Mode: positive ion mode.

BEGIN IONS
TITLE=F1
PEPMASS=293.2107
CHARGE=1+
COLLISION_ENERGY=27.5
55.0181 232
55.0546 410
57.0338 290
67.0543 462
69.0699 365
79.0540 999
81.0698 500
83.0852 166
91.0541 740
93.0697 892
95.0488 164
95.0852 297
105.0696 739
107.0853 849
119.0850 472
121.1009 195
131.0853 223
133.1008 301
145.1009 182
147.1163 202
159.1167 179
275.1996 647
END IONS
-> Peaks explained: 107.0853 C8H11+, 93.0697 C7H9+, 79.0540 C6H7+. Composition C18H29O3+; not identified further. Likely class: Fatty Acyls.

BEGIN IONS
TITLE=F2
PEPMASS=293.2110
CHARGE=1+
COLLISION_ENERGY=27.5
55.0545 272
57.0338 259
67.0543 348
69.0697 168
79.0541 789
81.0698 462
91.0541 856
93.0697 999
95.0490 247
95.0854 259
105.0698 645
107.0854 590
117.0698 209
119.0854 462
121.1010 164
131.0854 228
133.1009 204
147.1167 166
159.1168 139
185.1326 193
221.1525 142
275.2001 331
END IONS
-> Assigned ions: 93.0697 C7H9+, 91.0541 C7H7+. Composition C18H29O3+; not identified further.

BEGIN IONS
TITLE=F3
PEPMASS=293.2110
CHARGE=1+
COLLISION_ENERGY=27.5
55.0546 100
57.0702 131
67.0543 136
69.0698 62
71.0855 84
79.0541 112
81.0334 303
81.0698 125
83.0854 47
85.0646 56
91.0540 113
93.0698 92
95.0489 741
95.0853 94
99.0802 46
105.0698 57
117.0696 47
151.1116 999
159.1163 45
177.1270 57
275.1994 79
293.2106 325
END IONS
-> Assigned ions: 151.1116 C10H15O+, 95.0489 C6H7O+. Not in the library, but it fragments like FA 18:3;O offset by -2.0157 = -H2. That gives C18H28O3 ([M+H]+). The scaffold is a hypothesis.

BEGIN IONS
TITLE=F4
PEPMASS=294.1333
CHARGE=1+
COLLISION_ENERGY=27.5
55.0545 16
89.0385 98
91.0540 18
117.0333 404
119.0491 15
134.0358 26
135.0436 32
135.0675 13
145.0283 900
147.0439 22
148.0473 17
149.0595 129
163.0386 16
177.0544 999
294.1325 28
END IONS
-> Composition C15H20NO5+; not identified further.

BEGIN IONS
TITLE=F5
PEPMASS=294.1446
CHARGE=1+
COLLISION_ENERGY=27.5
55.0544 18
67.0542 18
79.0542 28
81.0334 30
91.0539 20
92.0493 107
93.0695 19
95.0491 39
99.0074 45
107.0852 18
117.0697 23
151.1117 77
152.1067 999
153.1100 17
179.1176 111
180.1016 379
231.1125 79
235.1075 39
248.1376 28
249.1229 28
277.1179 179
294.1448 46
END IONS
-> C14H20N3O4+; most likely C14H19N3O4 as [M+H]+. No structure assigned.
Candidates for C14H19N3O4 [M+H]+, with the chance of each: CCCCc1ccc(C(=O)NC(CC(N)=O)C(=O)O)nc1 (in silico), p=0.24; other, p=0.76

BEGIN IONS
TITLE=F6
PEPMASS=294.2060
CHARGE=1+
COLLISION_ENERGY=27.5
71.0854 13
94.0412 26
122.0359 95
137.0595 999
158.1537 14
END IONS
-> Composition C17H28NO3+; not identified further. Likely class: Phenols.

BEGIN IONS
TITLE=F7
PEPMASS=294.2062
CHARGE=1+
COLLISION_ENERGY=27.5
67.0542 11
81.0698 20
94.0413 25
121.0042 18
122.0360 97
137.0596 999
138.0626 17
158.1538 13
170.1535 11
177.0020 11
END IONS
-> Composition C17H28NO3+; not identified further. Likely class: Phenols.

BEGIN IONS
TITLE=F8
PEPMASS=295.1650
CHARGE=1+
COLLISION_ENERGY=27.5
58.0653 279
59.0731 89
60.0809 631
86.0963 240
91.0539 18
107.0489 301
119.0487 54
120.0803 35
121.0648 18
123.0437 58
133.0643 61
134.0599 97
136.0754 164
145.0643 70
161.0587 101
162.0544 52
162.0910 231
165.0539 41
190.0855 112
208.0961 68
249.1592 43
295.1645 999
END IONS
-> Assigned ions: 162.0910 C10H12NO+, 136.0754 C8H10NO+, 107.0489 C7H7O+, 86.0963 C5H12N+, 60.0809 C3H10N+, 58.0653 C3H8N+. C15H23N2O4+; most likely C15H23N2O4 as [M]+. No structure assigned. Likely class: Carboxylic acids and derivatives.
Candidates for C15H23N2O4 [M]+, with the chance of each: CC(C(=O)NC(Cc1ccc(O)cc1)C(=O)O)[N+](C)(C)C (in silico), p=0.22; other, p=0.78

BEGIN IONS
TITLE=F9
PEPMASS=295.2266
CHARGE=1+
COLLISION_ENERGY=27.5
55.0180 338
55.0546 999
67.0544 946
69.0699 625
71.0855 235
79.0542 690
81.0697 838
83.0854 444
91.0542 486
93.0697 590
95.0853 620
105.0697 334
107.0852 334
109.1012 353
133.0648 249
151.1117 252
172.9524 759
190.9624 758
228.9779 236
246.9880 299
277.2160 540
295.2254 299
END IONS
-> Assigned ions: 95.0853 C7H11+, 81.0697 C6H9+, 79.0542 C6H7+, 69.0699 C5H9+, 67.0544 C5H7+, 55.0546 C4H7+. Composition C18H31O3+; not identified further.

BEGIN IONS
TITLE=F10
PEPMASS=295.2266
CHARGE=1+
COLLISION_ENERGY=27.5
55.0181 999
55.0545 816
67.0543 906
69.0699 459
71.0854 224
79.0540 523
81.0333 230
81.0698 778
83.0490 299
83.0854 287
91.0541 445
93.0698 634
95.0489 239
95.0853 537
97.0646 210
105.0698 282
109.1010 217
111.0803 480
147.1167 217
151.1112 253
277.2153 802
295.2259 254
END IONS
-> Main product ions: 277.2153 C18H29O2+, 67.0543 C5H7+, 55.0545 C4H7+, 55.0181 C3H3O+. C18H31O3+; most likely C18H30O3 as [M+H]+. No structure assigned.

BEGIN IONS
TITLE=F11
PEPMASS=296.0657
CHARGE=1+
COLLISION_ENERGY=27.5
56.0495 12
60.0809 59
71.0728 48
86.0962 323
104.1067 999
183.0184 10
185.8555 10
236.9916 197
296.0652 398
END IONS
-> Assigned ions: 236.9916 C5H11KO6P+, 104.1067 C5H14NO+, 86.0962 C5H12N+, 60.0809 C3H10N+. C8H20NO6P, seen as [M+K]+; assigned to Glycero-3-phosphocholine, C[N+](C)(C)CCOP(=O)([O-])OCC(O)CO. Likely class: Glycerophospholipids.
Candidates for C8H20NO6P [M+K]+, with the chance of each: Glycero-3-phosphocholine, C[N+](C)(C)CCOP(=O)([O-])OCC(O)CO, p=0.95; other, p=0.05

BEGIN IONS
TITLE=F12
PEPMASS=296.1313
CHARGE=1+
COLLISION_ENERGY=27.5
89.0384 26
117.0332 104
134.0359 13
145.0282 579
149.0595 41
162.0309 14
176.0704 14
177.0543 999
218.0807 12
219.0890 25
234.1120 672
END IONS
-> C15H22NO3S+; most likely C15H22NO3S as [M]+. No structure assigned.
Candidates for C15H22NO3S [M]+, with the chance of each: COc1cc(C=CC(=O)NCCC[S+](C)C)ccc1O (in silico), p=0.23; other, p=0.77

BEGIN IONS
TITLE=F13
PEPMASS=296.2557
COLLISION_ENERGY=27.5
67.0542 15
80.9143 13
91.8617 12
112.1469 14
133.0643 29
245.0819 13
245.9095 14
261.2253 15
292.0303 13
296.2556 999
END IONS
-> No annotation.

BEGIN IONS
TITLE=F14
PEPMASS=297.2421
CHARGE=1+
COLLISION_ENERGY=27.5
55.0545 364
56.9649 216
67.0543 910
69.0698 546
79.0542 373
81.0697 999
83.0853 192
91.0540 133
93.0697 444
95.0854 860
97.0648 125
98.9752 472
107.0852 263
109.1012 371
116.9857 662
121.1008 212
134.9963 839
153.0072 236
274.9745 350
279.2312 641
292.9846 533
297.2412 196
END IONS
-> Composition C18H33O3+; not identified further.

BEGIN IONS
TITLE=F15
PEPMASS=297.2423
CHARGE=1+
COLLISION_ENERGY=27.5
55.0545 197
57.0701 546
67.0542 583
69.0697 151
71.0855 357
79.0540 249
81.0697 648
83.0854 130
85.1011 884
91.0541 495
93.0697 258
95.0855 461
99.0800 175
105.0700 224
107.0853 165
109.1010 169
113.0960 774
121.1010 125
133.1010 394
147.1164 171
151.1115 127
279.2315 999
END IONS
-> Assigned ions: 279.2315 C18H31O2+, 85.1011 C6H13+. Composition C18H33O3+; not identified further.

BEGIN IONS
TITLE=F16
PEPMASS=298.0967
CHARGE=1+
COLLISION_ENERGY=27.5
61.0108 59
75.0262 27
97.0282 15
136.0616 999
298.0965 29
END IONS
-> Main product ions: 136.0616 C5H6N5+, 61.0108 C2H5S+. C11H15N5O3S, seen as [M+H]+; assigned to 5'-methylthioadenosine, CSCC1OC(n2cnc3c(N)ncnc32)C(O)C1O. Likely class: 5'-deoxyribonucleosides.
Candidates for C11H15N5O3S [M+H]+, with the chance of each: 5'-methylthioadenosine, CSCC1OC(n2cnc3c(N)ncnc32)C(O)C1O, p=0.96; other, p=0.04

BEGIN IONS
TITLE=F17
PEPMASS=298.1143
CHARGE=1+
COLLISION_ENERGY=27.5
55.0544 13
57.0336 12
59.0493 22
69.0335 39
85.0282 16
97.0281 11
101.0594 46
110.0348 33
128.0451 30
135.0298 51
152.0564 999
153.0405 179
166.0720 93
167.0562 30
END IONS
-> Fragments: 166.0720 C6H8N5O+, 153.0405 C5H5N4O2+, 152.0564 C5H6N5O+, 135.0298 C5H3N4O+. Composition C11H16N5O5+; not identified further.

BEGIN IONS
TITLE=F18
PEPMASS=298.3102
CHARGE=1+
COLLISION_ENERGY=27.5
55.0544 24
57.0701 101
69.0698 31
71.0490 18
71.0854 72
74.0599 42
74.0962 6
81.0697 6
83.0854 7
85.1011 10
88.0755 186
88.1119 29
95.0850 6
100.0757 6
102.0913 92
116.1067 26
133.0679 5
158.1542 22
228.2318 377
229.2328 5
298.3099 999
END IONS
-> Fragment formulas: 228.2318 C14H30NO+, 102.0913 C5H12NO+, 88.0755 C4H10NO+, 74.0599 C3H8NO+, 71.0854 C5H11+, 57.0701 C4H9+. C19H40NO+; most likely C19H39NO as [M+H]+. No structure assigned. Likely class: Fatty Acyls.

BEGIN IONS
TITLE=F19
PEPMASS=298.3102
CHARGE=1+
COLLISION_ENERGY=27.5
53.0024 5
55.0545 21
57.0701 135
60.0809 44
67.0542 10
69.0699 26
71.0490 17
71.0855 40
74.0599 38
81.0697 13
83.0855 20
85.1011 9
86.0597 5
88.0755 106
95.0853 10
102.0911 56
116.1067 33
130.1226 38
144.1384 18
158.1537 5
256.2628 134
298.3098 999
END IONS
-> Peaks explained: 256.2628 C16H34NO+, 88.0755 C4H10NO+, 57.0701 C4H9+. C19H40NO+; most likely C19H39NO as [M+H]+. No structure assigned.

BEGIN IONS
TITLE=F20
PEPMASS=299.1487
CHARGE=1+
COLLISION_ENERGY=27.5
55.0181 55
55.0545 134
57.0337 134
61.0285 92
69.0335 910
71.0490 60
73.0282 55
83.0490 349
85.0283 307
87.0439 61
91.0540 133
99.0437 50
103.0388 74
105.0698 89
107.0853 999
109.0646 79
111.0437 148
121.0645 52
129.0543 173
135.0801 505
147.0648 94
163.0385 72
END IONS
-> Assigned ions: 135.0801 C9H11O+, 107.0853 C8H11+, 69.0335 C4H5O+. C15H23O6+; most likely C15H22O6 as [M+H]+. No structure assigned.

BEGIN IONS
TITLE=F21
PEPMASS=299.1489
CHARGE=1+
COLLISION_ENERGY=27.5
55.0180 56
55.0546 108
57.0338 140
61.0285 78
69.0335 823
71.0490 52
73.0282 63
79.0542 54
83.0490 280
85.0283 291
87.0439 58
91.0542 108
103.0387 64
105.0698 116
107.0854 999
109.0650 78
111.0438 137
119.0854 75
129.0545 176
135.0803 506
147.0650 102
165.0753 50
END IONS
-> Fragment formulas: 135.0803 C9H11O+, 107.0854 C8H11+, 69.0335 C4H5O+. C15H23O6+; most likely C15H22O6 as [M+H]+. No structure assigned.
Candidates for C15H22O6 [M+H]+, with the chance of each: Cc1ccc(C2OCC(O)C(C(O)C(O)CO)O2)cc1C, p=0.14; Cc1ccc(C2OC(CO)C(O)C(C(O)CO)O2)cc1C, p=0.11; Cc1ccc(C2OCC(O)C(C(O)C(O)CO)O2)c(C)c1, p=0.05; other, p=0.70

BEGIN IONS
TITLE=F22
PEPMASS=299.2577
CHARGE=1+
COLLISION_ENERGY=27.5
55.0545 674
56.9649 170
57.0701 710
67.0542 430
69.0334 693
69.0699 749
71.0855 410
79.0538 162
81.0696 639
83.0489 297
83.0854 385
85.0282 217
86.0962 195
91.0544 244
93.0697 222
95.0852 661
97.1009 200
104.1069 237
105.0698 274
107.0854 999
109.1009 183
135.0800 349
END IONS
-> Peaks explained: 107.0854 C8H11+, 69.0699 C5H9+. Formula only (level 4): ion C18H35O3+; adduct uncertain.

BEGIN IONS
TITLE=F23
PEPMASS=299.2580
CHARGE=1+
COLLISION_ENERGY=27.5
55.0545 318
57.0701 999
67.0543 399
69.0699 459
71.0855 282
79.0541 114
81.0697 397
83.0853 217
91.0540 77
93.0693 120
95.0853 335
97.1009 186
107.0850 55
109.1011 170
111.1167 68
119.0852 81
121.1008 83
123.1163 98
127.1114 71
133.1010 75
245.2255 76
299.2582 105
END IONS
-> Assigned ions: 69.0699 C5H9+, 57.0701 C4H9+. Composition C18H35O3+; not identified further. Likely class: Fatty Acyls.

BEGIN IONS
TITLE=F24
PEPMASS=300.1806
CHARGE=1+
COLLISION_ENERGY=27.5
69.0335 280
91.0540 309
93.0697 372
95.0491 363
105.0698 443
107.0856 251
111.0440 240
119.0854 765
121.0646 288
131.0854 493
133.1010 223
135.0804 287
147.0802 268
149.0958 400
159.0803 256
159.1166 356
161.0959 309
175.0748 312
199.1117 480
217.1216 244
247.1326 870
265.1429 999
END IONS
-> Fragments: 265.1429 C15H21O4+, 247.1326 C15H19O3+, 131.0854 C10H11+, 119.0854 C9H11+. C15H26NO5+; most likely C15H22O5 as [M+NH4]+. No structure assigned. Likely class: Prenol lipids.

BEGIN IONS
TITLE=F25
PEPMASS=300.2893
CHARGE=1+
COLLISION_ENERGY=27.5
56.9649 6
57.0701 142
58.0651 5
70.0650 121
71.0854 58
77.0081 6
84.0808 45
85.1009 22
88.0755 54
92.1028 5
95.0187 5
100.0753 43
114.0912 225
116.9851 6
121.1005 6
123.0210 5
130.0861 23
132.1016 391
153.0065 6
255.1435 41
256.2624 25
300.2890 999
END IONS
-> Assigned ions: 132.1016 C6H14NO2+, 114.0912 C6H12NO+, 70.0650 C4H8N+, 57.0701 C4H9+. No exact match. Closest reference: Lauryldiethanolamine, CCCCCCCCCCCCN(CCO)CCO ([M+H]+ 274.2741), shifted by +26.0157 (+C2H2). Ion C18H38NO2+, neutral C18H37NO2. Suggests C2H2 more (two carbons and a double bond). The link is tentative. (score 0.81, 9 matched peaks).

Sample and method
Organism listed for the study: Zea mays
Mass spectrometer: Q Exactive
Data set: Reference metabolome of Zea mays, several tissues, redundant spectra removed
